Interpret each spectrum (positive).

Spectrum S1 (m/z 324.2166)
86.0970 <999>(C5H12N+) 132.1020 <555>(C6H14NO2+ (C12H16O2 lost)) 133.1011 <419>(C10H13+ (C8H17NO4 lost)) 147.1167 <334>(C11H15+ (C7H15NO4 lost)) 151.1116 <298>(C10H15O+ (C8H15NO3 lost)) 105.0702 <199>(C8H9+) 193.1228 <196>(C12H17O2+ (C6H13NO2 lost)) 91.0547 <175>(C7H7+) 278.2112 <171>(C17H28NO2+ (CH2O2 lost)) 175.1114 <171>(C12H15O+ (C6H15NO3 lost)) 131.0853 <141>(C10H11+ (C8H19NO4 lost)) 324.2161 <102>(precursor) 119.0859 <95>(C9H11+) 260.2007 <94>(C17H26NO+ (CH2O2 + H2O lost)) 93.0701 <88>(C7H9+) 70.0659 <78> 81.0705 <77>(C6H9+) 69.0706 <70>(C5H9+)
Tentative: JA-L-Ile (C18H29NO4, [M+H]+), CCC=CCC1C(=O)CCC1CC(=O)NC(C(=O)O)C(C)CC, or a close isomer. Belongs to Carboxylic acids and derivatives. Retention time: 200 s.

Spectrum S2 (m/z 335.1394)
144.0807 <999>(C10H10N+ (C10H9NO3 lost)) 130.0652 <608>(C9H8N+) 170.0600 <355>(C11H8NO+ (C9H11NO2 lost)) 120.0810 <341>(C8H10N+) 146.0600 <334>(C9H8NO+ (C11H11NO2 lost)) 317.1135 <185> 84.0813 <156>(C5H10N+) 86.0969 <146> 70.0659 <120>(C4H8N+) 291.1345 <91> 160.0757 <87>(C10H10NO+ (C10H9NO2 lost)) 116.0708 <75>(C5H10NO2+) 145.0847 <70> 72.0814 <61>(C4H10N+) 192.0651 <50>(C10H10NO3+ (C10H9N lost)) 257.0919 <46>(C14H13N2O3+ (C6H6 lost)) 293.1281 <42>(C18H17N2O2+ (C2H2O lost)) 176.0712 <38>
Composition C20H19N2O3+; not identified further. Estimated probability 0.99. Retention time: 190 s.
Ranked candidates for C20H20N2O4 [M+H-H2O]+: O=C(O)C(Cc1ccccc1)NC(Cc1c[nH]c2ccccc12)C(=O)O 9% | O=C(NC(Cc1ccccc1)C(=O)O)C(O)Cc1c[nH]c2ccccc12 (in silico) 6% | other 85%

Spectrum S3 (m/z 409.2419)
409.2430 <999>(precursor) 70.0659 <139>(C4H8N+) 86.0970 <138>(C5H12N+) 120.0810 <82>(C8H10N+) 84.0815 <60>(C5H10N+) 217.1375 <54> 72.0815 <52>(C4H10N+) 172.1158 <46> 104.0530 <38> 116.0712 <37>(C5H10NO2+) 188.0704 <33>(C11H10NO2+) 110.0716 <21>(C5H8N3+) 281.1831 <21> 159.0910 <19>(C10H11N2+) 102.0554 <19>(C4H8NO2+) 128.0718 <17>(C6H10NO2+) 121.0654 <17>(C8H9O+) 56.0503 <17>(C3H6N+)
Ion C18H34N4NaO5+, likely [M+Na]+ of C18H34N4O5; structure open. Another ion of the same compound would help confirm this. Estimated probability 0.92. Retention time: 193 s.

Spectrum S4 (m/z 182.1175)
126.0550 <999>(C6H8NO2+ (C4H8 lost)) 182.1175 <736>(precursor) 114.0551 <411>(C5H8NO2+ (C5H8 lost)) 140.0705 <320>(C7H10NO2+ (C3H6 lost)) 84.0449 <199>(C4H6NO+ (C6H10O lost)) 98.0604 <197>(C5H8NO+ (C5H8O lost)) 69.0705 <155>(C5H9+ (C5H7NO2 lost)) 140.1069 <92>(C8H14NO+ (C2H2O lost)) 136.0755 <85>(C8H10NO+ (C2H6O lost)) 108.0447 <81>(C6H6NO+ (C4H10O lost)) 122.0603 <53>(C7H8NO+ (C3H8O lost)) 122.0968 <52>(C8H12N+ (C2H4O2 lost)) 139.0627 <45> 164.1069 <45>(C10H14NO+ (H2O lost)) 72.0450 <44>(C3H6NO+ (C7H10O lost)) 98.0967 <34> 127.0586 <34> 168.0366 <33>
Composition C10H16NO2+; not identified further. Estimated probability 1.00. Retention time: 194 s.

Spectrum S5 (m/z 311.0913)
311.0911 <999>(precursor) 247.0751 <988>(C17H11O2+ (CH2O2 + H2O lost)) 265.0859 <140>(C17H13O3+ (CH2O2 lost)) 248.0787 <103> 211.0745 <84> 237.0905 <60>(C16H13O2+ (C2H2O3 lost)) 107.0493 <58>(C7H7O+) 210.0680 <45> 249.0909 <45>(C17H13O2+ (CH2O3 lost)) 293.0809 <44>(C18H13O4+ (H2O lost)) 219.0807 <42>(C16H11O+ (C2H4O4 lost)) 145.0646 <35> 84.0813 <31> 231.0802 <30> 221.0956 <25> 86.0970 <21> 123.0442 <21>
Ion C18H15O5+, likely [M+H]+ of C18H14O5; structure open. Estimated probability 0.97. Retention time: 192 s.

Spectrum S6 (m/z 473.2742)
70.0658 <999>(C4H8N+) 86.0969 <779>(C5H12N+) 263.1384 <354>(C14H19N2O3+) 84.0813 <188>(C5H10N+) 183.1492 <171>(C10H19N2O+) 72.0813 <152>(C4H10N+) 116.0708 <140>(C5H10NO2+) 229.1543 <105>(C11H21N2O3+) 201.1231 <101>(C9H17N2O3+) 211.1436 <88>(C11H19N2O2+) 360.1931 <81>(C19H26N3O4+ (C6H11NO lost)) 120.0810 <78>(C8H10N+) 217.1357 <71> 84.0447 <59>(C4H6NO+) 159.0916 <51>(C10H11N2+) 130.0868 <51>(C6H12NO2+) 129.1021 <50>(C6H13N2O+) 169.1337 <47>(C9H17N2O+)
Ion C25H37N4O5+, likely [M+H]+ of C25H36N4O5; structure open. Class: Polypeptides. Estimated probability 0.97. Retention time: 195 s.
Ranked candidates for C25H36N4O5 [M+H]+: CCC(C)C(N)C(=O)N1CCCC1C(=O)N1CCCC1C(=O)NC(Cc1ccccc1)C(=O)O (in silico) 12% | CC(C)CC(N)C(=O)N1CCCC1C(=O)N1CCCC1C(=O)NC(Cc1ccccc1)C(=O)O (in silico) 6% | other 82%

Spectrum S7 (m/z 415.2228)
220.1330 <999>(C13H18NO2+ (C10H13NO3 lost)) 72.0814 <938>(C4H10N+) 250.1434 <750>(C14H20NO3+ (C9H11NO2 lost)) 237.1596 <697>(C13H21N2O2+ (C10H10O3 lost)) 267.1701 <585>(C14H23N2O3+ (C9H8O2 lost)) 137.0596 <497>(C8H9O2+) 415.2215 <327>(precursor) 107.0494 <286>(C7H7O+) 86.0969 <130>(C5H12N+) 179.0702 <125>(C10H11O3+) 149.0597 <102>(C9H9O2+) 70.0656 <78>(C4H8N+) 221.1362 <73> 251.1469 <68> 238.1629 <53> 84.0813 <53>(C5H10N+) 268.1733 <48> 249.1593 <44>(C14H21N2O2+ (C9H10O3 lost))
Ion C23H31N2O5+, likely [M+H]+ of C23H30N2O5; structure open. Class: Phenols. Estimated probability 1.00. Retention time: 198 s.
Ranked candidates for C23H30N2O5 [M+H]+: COc1cc(CCC(=O)NCCCCNC(=O)CCc2ccc(O)cc2)ccc1O (in silico) 21% | other 79%

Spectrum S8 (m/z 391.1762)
159.0916 <999>(C10H11N2+ tryptophan immonium) 245.0919 <526>(C13H13N2O3+ (C9H10N2 lost)) 130.0652 <440>(C9H8N+ indolylmethyl (quinolinium)) 170.0601 <353>(C11H8NO+) 132.0809 <205>(C9H10N+ (piece *Cc1c[nH]c2ccccc12)) 144.0809 <119>(C10H10N+) 70.0658 <104>(C4H8N+) 188.0710 <100>(C11H10NO2+ (piece *C(Cc1c[nH]c2ccccc12)C(=O)O)) 217.0972 <96>(C12H13N2O2+ (C10H10N2O lost)) 86.0970 <92>(C5H12N+) 374.1506 <84>(C22H20N3O3+ (NH3 lost)) 215.0816 <76>(C12H11N2O2+ (C10H12N2O lost)) 84.0815 <60>(C5H10N+) 120.0810 <56>(C8H10N+) 243.0761 <53>(C13H11N2O3+ (C9H12N2 lost)) 246.0957 <41> 110.0717 <39> 308.2581 <38>
Neutral formula C22H22N4O3 ([M+H]+); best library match H-trp-trp-oh, SMILES NC(Cc1c[nH]c2ccccc12)C(=O)NC(Cc1c[nH]c2ccccc12)C(=O)O. (Organic acids and derivatives > Carboxylic acids and derivatives). Retention time: 197 s.

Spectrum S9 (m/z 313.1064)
295.0962 <999>(C18H15O4+ (H2O lost)) 313.1066 <408>(precursor) 267.1013 <402>(C17H15O3+ (CH2O2 lost)) 277.0857 <315>(C18H13O3+ (2 H2O lost)) 249.0907 <288>(C17H13O2+ (CH2O2 + H2O lost)) 253.0856 <280>(C16H13O3+ (C2H4O2 lost)) 107.0512 <275> 225.0907 <150>(C15H13O2+ (C3H4O3 lost)) 221.0959 <143>(C16H13O+ (C2H4O4 lost)) 296.0992 <91> 120.0828 <77> 231.0805 <70>(C17H11O+ (CH6O4 lost)) 259.0752 <58>(C18H11O2+ (3 H2O lost)) 173.0599 <41>(C11H9O2+ (C7H8O3 lost)) 207.0799 <37> 145.0647 <36> 278.0892 <30> 268.1048 <29>
Ion C18H17O5+, likely [M+H]+ of C18H16O5; structure open. Estimated probability 0.88. Retention time: 204 s.

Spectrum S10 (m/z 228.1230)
70.0658 <999>(C4H8N+ (C7H10O4 lost)) 86.0970 <662>(C5H12N+ (C6H6O4 lost)) 182.1176 <145>(C10H16NO2+ (CH2O2 lost)) 116.0709 <144>(C5H10NO2+ (C6H8O2 lost)) 84.0814 <127>(C5H10N+ (C6H8O4 lost)) 114.0552 <87>(C5H8NO2+ (C6H10O2 lost)) 120.0355 <61> 173.9275 <60> 158.0459 <54>(C6H8NO4+ (C5H10 lost))
Ion C11H18NO4+, likely [M+H]+ of C11H17NO4; structure open. Estimated probability 0.75. Retention time: 196 s.

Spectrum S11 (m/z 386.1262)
150.0582 <999>(C5H12NO2S+) 209.0809 <862>(C11H13O4+ (C6H11NO3S lost)) 104.0532 <614>(C4H10NS+) 133.0317 <466>(C5H9O2S+) 220.1329 <427>(C13H18NO2+ (C4H6O5S lost)) 86.0970 <338>(C5H12N+) 72.0814 <298>(C4H10N+) 191.0698 <273>(C11H11O3+ (C6H13NO4S lost)) 84.0813 <258>(C5H10N+) 70.0658 <249>(C4H8N+) 56.0502 <242>(C3H6N+) 237.1600 <201> 219.0646 <193>(C12H11O4+ (C5H13NO3S lost)) 292.1183 <133>(C15H18NO5+ (C2H6O2S lost)) 107.0498 <133>(C7H7O+) 116.0711 <106>(C5H10NO2+) 180.1012 <105> 120.0808 <101>(C8H10N+)
Ion C17H24NO7S+, likely [M+H]+ of C17H23NO7S; structure open. Class: Carboxylic acids and derivatives. Estimated probability 0.96. Retention time: 196 s.

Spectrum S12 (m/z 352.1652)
159.0916 <999>(C10H11N2+ tryptophan immonium) 144.0807 <439>(C10H10N+) 335.1389 <398>(C20H19N2O3+ (NH3 lost)) 130.0652 <349>(C9H8N+ indolylmethyl (quinolinium)) 170.0599 <223>(C11H8NO+ (C9H14N2O2 lost)) 132.0809 <220>(C9H10N+ (piece *Cc1c[nH]c2ccccc12)) 120.0809 <167>(C8H10N+ phenylalanine immonium) 146.0599 <107>(C9H8NO+) 84.0813 <77> 70.0659 <51> 160.0948 <38> 160.0759 <35>(C10H10NO+ (C10H12N2O2 lost)) 336.1419 <34> 86.0969 <32> 307.1436 <26>(C19H19N2O2+ (CH3NO lost)) 171.0636 <22> 72.0815 <21> 334.2106 <20>
[M+H]+ of Trp-Phe (C20H21N3O3); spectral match. NC(Cc1c[nH]c2ccccc12)C(=O)NC(Cc1ccccc1)C(=O)O. Retention time: 189 s.

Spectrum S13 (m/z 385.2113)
220.1331 <999>(C13H18NO2+ (C9H11NO2 lost)) 237.1596 <685>(C13H21N2O2+ (C9H8O2 lost)) 72.0814 <448>(C4H10N+) 385.2139 <279>(precursor) 149.0597 <166>(C9H9O2+) 107.0493 <153>(C7H7O+) 121.0647 <72>(C8H9O+) 221.1368 <63> 238.1630 <50> 219.1490 <46>(C13H19N2O+ (C9H10O3 lost)) 70.0658 <31> 86.0969 <27> 367.0266 <24> 339.0313 <21> 178.0862 <20>
Composition C22H29N2O4+; not identified further. Estimated probability 0.98. Retention time: 204 s.

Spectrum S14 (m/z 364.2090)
364.2101 <999>(precursor) 346.1985 <294>(C18H29NNaO4+ (H2O lost)) 70.0658 <190>(C4H8N+) 84.0814 <172>(C5H10N+) 86.0970 <171>(C5H12N+) 251.1256 <157>(C12H20NaO4+ (C6H11NO lost)) 72.0816 <66>(C4H10N+) 322.8871 <64> 116.0708 <59>(C5H10NO2+) 301.9438 <49> 344.7041 <42> 70.0294 <38>(C3H4NO+)
Ion C18H31NNaO5+, likely [M+Na]+ of C18H31NO5; structure open. Class: Carboxylic acids and derivatives. Estimated probability 0.93. Retention time: 200 s.

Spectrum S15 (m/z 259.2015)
86.0970 <999>(C5H12N+ (C8H15NO3 lost)) 146.1175 <447>(C7H16NO2+ (C6H11NO lost)) 166.0860 <186> 70.0658 <75>(C4H8N+ (C9H19NO3 lost)) 84.0816 <65>(C5H10N+ (C8H17NO3 lost)) 231.1485 <48> 259.2031 <45>(precursor) 87.1001 <37> 147.0761 <30> 91.0548 <29> 186.0907 <29> 120.0809 <28> 100.0346 <28> 149.8846 <26> 133.0310 <25> 72.0815 <25> 56.0669 <24> 149.1905 <23>
Ion C13H27N2O3+, likely [M+H]+ of C13H26N2O3; structure open. Class: Carboxylic acids and derivatives. Estimated probability 0.97. Retention time: 188 s.
Ranked candidates for C13H26N2O3 [M+H]+: Leu-leu-ome, COC(=O)C(CC(C)C)NC(=O)C(N)CC(C)C 10% | other 90%

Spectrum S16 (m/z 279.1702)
86.0969 <999>(C5H12N+ (C10H11NO3 lost)) 120.0809 <213>(C8H10N+ (C7H13NO3 lost)) 231.1123 <195> 70.0658 <185>(C4H8N+) 84.0812 <67>(C5H10N+ (C10H13NO3 lost)) 166.0862 <46>(C9H12NO2+ (C6H11NO lost)) 279.1722 <32>(precursor) 175.0867 <31> 69.0706 <30>(C5H9+) 234.1325 <27> 112.1001 <21>
Formula C15H22N2O3, ion [M+H]+. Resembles H-Leu-Phe-OH (CC(C)CC(N)C(=O)NC(Cc1ccccc1)C(=O)O) but not peak for peak; possibly an isomer. Retention time: 190 s.

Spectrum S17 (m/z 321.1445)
86.0969 <999>(C5H12N+) 162.0548 <866>(C9H8NO2+ (C7H13NO3 lost)) 275.1385 <600>(C15H19N2O3+ (CH2O2 lost)) 190.0497 <297>(C10H8NO3+ (C6H13NO2 lost)) 70.0657 <225>(C4H8N+) 321.1406 <224> 84.0814 <220>(C5H10N+) 72.0815 <195>(C4H10N+) 120.0815 <118>(C8H10N+) 270.9982 <92> 146.0605 <86>(C9H8NO+ (C7H13NO4 lost)) 164.0706 <84>(C9H10NO2+ (C7H11NO3 lost)) 108.0811 <83>(C7H10N+) 250.9030 <80> 207.0755 <78> 79.8865 <77> 162.9472 <75> 203.2171 <73>
Best ion formula, uncertain: C16H21N2O5+. Estimated probability 0.61. Retention time: 191 s.

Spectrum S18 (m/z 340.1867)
181.0970 <999>(C9H13N2O2+ (C7H13NO3 lost)) 323.1598 <968>(C16H23N2O5+ (NH3 lost)) 340.1892 <698>(precursor) 86.0969 <388>(C5H12N+) 84.0814 <327>(C5H10N+) 164.0712 <326>(C9H10NO2+ (C7H16N2O3 lost)) 294.1817 <258>(C15H24N3O3+ (CH2O2 lost)) 278.1180 <250> 182.0817 <218>(C9H12NO3+ (C7H14N2O2 lost)) 70.0659 <208>(C4H8N+) 165.0665 <208>(C8H9N2O2+ (C8H17NO3 lost)) 277.1549 <186>(C15H21N2O3+ (CH5NO2 lost)) 138.0914 <163>(C8H12NO+) 295.1426 <124>(C15H21NO5+•) 130.0859 <118>(C6H12NO2+) 136.0758 <109>(C8H10NO+) 323.0921 <108> 130.0653 <97>(C9H8N+)
Best ion formula, uncertain: C16H26N3O5+. Estimated probability 0.66. Retention time: 201 s.

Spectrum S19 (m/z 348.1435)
295.0958 <999>(C18H15O4+ (2 H2O + NH3 lost)) 267.1010 <288>(C17H15O3+ (CH7NO3 lost)) 70.0658 <190> 86.0968 <138> 313.1053 <116> 84.0815 <87> 296.0995 <87> 348.1388 <87> 120.0809 <83> 221.0956 <83>(C16H13O+ (C2H9NO5 lost)) 249.0904 <74>(C17H13O2+ (CH9NO4 lost)) 72.0815 <63> 225.0904 <56>(C15H13O2+ (C3H9NO4 lost)) 277.0855 <54>(C18H13O3+ (H9NO3 lost)) 116.0712 <54> 93.0706 <48>(C7H9+) 84.0450 <46> 56.9528 <44>
Composition C18H22NO6+; not identified further. Estimated probability 0.99. Retention time: 205 s.

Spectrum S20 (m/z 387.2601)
86.0969 <999>(C5H12N+) 146.1175 <806>(C7H16NO2+) 196.1442 <574>(C10H18N3O+ (C8H17NO4 lost)) 197.1285 <312>(C10H17N2O2+ (C8H18N2O3 lost)) 224.1392 <238>(C11H18N3O2+ (C7H17NO3 lost)) 214.1550 <216>(C10H20N3O2+ (C8H15NO3 lost)) 83.0609 <132>(C4H7N2+) 369.2491 <130>(C18H33N4O4+ (H2O lost)) 84.0813 <127>(C5H10N+) 70.0658 <115>(C4H8N+) 309.0757 <107> 141.0658 <95>(C6H9N2O2+) 84.0450 <92>(C4H6NO+) 242.1492 <82>(C11H20N3O3+ (C7H15NO2 lost)) 129.0659 <76>(C5H9N2O2+) 215.1391 <76>(C10H19N2O3+ (C8H16N2O2 lost)) 116.0707 <72>(C5H10NO2+) 72.0815 <67>(C4H10N+)
Ion C18H35N4O5+, likely [M+H]+ of C18H34N4O5; structure open. Estimated probability 0.97. Retention time: 193 s.

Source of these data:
Organism: Rattus norvegicus
MS platform: Q Exactive
Sample metadata: treatment: prebiotic diet (GOS and polydextrose); strain: Sprague Dawley; extract: methanol-water methanol-water (1:1); material: feces; time: time point 1; latitude and longitude as deposited: 42.06 N, 87.67 W; method: C18 reverse phase, positive mode, Q Exactive
Dataset: ONR Primary - Stool and Plasma
Keywords: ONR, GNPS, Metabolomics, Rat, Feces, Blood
